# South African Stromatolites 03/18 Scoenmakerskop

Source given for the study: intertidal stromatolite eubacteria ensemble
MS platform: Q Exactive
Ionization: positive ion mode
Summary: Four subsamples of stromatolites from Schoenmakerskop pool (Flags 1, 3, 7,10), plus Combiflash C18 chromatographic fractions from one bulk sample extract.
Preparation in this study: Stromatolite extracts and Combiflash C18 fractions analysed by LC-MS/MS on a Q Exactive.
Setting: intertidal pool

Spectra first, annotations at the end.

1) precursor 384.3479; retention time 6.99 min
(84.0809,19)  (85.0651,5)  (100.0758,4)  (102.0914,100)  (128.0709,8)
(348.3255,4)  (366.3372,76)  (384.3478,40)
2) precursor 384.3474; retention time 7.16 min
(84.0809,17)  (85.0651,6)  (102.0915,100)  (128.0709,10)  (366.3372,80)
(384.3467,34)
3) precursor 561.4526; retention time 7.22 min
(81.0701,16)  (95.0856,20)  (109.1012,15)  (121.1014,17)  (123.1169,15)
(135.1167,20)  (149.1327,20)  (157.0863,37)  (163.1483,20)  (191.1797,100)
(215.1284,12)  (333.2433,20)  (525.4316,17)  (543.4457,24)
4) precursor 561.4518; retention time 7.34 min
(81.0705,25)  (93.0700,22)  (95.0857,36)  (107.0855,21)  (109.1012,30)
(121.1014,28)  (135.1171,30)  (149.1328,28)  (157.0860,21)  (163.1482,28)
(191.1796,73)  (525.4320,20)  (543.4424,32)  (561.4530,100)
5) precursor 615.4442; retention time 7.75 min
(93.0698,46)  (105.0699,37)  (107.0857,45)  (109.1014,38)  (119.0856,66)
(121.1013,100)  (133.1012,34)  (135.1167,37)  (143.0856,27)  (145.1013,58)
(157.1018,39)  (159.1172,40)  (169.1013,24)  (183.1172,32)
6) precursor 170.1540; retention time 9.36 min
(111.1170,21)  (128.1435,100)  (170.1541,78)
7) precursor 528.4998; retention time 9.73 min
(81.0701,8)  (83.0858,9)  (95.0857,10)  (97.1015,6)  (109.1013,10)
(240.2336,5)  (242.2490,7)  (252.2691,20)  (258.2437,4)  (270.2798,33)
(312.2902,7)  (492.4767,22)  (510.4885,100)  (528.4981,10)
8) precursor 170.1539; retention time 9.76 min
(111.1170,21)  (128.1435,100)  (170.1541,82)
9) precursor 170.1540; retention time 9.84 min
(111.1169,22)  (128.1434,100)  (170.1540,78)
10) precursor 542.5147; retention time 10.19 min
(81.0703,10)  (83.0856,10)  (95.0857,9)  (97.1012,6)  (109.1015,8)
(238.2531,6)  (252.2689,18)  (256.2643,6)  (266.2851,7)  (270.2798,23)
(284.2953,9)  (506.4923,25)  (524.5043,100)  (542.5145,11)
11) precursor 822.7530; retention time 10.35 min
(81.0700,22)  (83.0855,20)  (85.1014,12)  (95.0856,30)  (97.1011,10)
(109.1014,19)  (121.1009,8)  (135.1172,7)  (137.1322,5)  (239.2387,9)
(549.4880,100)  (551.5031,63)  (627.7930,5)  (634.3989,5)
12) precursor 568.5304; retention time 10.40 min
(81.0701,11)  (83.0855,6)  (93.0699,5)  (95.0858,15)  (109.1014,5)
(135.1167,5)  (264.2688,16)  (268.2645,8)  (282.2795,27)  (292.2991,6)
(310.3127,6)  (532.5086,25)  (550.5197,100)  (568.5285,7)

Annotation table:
1 (384.3479): C23H46NO3+; most likely C23H45NO3 as [M+H]+. No structure assigned. Estimated probability 0.99.
Peak assignments: 384.3478 C23H46NO3+ (precursor); 366.3372 C23H44NO2+ loss of H2O; 128.0709 C6H10NO2+; 102.0914 C5H12NO+; 85.0651 C5H9O+; 84.0809 C5H10N+
2 (384.3474): C23H46NO3+; most likely C23H45NO3 as [M+H]+. No structure assigned.
Peak assignments: 384.3467 C23H46NO3+ (precursor); 366.3372 C23H44NO2+ loss of H2O; 128.0709 C6H10NO2+; 102.0915 C5H12NO+; 85.0651 C5H9O+; 84.0809 C5H10N+
3 (561.4526): C35H61O5+; most likely C35H60O5 as [M+H]+. No structure assigned.
Peak assignments: 525.4316 C35H57O3+ loss of 2 H2O; 333.2433 C21H33O3+; 215.1284 C11H19O4+; 191.1797 C14H23+; 163.1483 C12H19+; 157.0863 C8H13O3+; 149.1327 C11H17+; 135.1167 C10H15+; 123.1169 C9H15+; 121.1014 C9H13+; 109.1012 C8H13+; 95.0856 C7H11+; 81.0701 C6H9+
4 (561.4518): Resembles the [M+H]+ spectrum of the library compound (CC(=O)OC(C)(C)C1CCC(C)(C2CCC3(C)C2CCC2C4(C)CCC(O)C(C)(C)C4CCC23C)O1, m/z 503.4095); the precursor differs by +C3H6O. Ion C35H61O5+, neutral C35H60O5. Treat the relationship as a lead only.
Peak assignments: 561.4530 C35H61O5+ (precursor); 543.4424 C35H59O4+ loss of H2O; 525.4320 C35H57O3+ loss of 2 H2O; 191.1796 C14H23+; 163.1482 C12H19+; 149.1328 C11H17+; 135.1171 C10H15+; 121.1014 C9H13+; 109.1012 C8H13+; 107.0855 C8H11+; 95.0857 C7H11+; 93.0700 C7H9+; 81.0705 C6H9+
5 (615.4442): The ion is C41H59O4+. Class: Prenol lipids.
Peak assignments: 183.1172 C14H15+; 169.1013 C13H13+; 159.1172 C12H15+; 157.1018 C12H13+; 145.1013 C11H13+; 143.0856 C11H11+; 135.1167 C10H15+; 133.1012 C10H13+; 121.1013 C9H13+; 119.0856 C9H11+; 109.1014 C8H13+; 107.0857 C8H11+; 105.0699 C8H9+; 93.0698 C7H9+
6 (170.1540): C10H20NO+; most likely C10H19NO as [M+H]+. No structure assigned.
Peak assignments: 170.1541 C10H20NO+ (precursor); 128.1435 C8H18N+ loss of C2H2O; 111.1170 C8H15+ loss of C2H5NO
Structure candidates for C10H19NO [M+H]+, most likely first: 0.30 N-oct-7-enylacetamide, C=CCCCCCCNC(C)=O; 0.70 other
7 (528.4998): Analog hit: Cer 32:0;O2 | [M+H]+ | delta +15.9949 | +O. Likely C32H65NO4, observed as [M+H]+. Probably an extra oxygen (hydroxylated or oxidized form); the site is not known. Treat the relationship as a lead only.
Peak assignments: 528.4981 C32H66NO4+ (precursor); 510.4885 C32H64NO3+ loss of H2O; 492.4767 C32H62NO2+ loss of 2 H2O; 270.2798 C17H36NO+; 258.2437 C15H32NO2+; 252.2691 C17H34N+; 242.2490 C15H32NO+; 109.1013 C8H13+; 97.1015 C7H13+; 95.0857 C7H11+; 83.0858 C6H11+; 81.0701 C6H9+
8 (170.1539): C10H20NO+; most likely C10H19NO as [M+H]+. No structure assigned.
Peak assignments: 170.1541 C10H20NO+ (precursor); 128.1435 C8H18N+ loss of C2H2O; 111.1170 C8H15+ loss of C2H5NO
9 (170.1540): C10H20NO+; most likely C10H19NO as [M+H]+. No structure assigned.
Peak assignments: 170.1540 C10H20NO+ (precursor); 128.1434 C8H18N+ loss of C2H2O; 111.1169 C8H15+ loss of C2H5NO
10 (542.5147): C33H68NO4+; most likely C33H67NO4 as [M+H]+. No structure assigned. Class: Sphingolipids. Estimated probability 0.98.
Peak assignments: 542.5145 C33H68NO4+ (precursor); 524.5043 C33H66NO3+ loss of H2O; 506.4923 C33H64NO2+ loss of 2 H2O; 284.2953 C18H38NO+; 270.2798 C17H36NO+; 266.2851 C18H36N+; 256.2643 C16H34NO+; 252.2689 C17H34N+; 238.2531 C16H32N+; 109.1015 C8H13+; 97.1012 C7H13+; 95.0857 C7H11+; 83.0856 C6H11+; 81.0703 C6H9+
11 (822.7530): [M+NH4]+ of TG 48:1, C51H96O6 (rule-based lipid annotation). Only the total of carbons and double bonds is known.
Peak assignments: 551.5031 C35H67O4+; 549.4880 C35H65O4+; 137.1322 C10H17+; 135.1172 C10H15+; 121.1009 C9H13+; 109.1014 C8H13+; 97.1011 C7H13+; 95.0856 C7H11+; 85.1014 C6H13+; 83.0855 C6H11+; 81.0700 C6H9+
12 (568.5304): C35H70NO4+; most likely C35H69NO4 as [M+H]+. No structure assigned. Estimated probability 0.97.
Peak assignments: 568.5285 C35H70NO4+ (precursor); 550.5197 C35H68NO3+ loss of H2O; 532.5086 C35H66NO2+ loss of 2 H2O; 292.2991 C20H38N+; 282.2795 C18H36NO+; 268.2645 C17H34NO+; 264.2688 C18H34N+; 135.1167 C10H15+; 109.1014 C8H13+; 95.0858 C7H11+; 93.0699 C7H9+; 83.0855 C6H11+; 81.0701 C6H9+
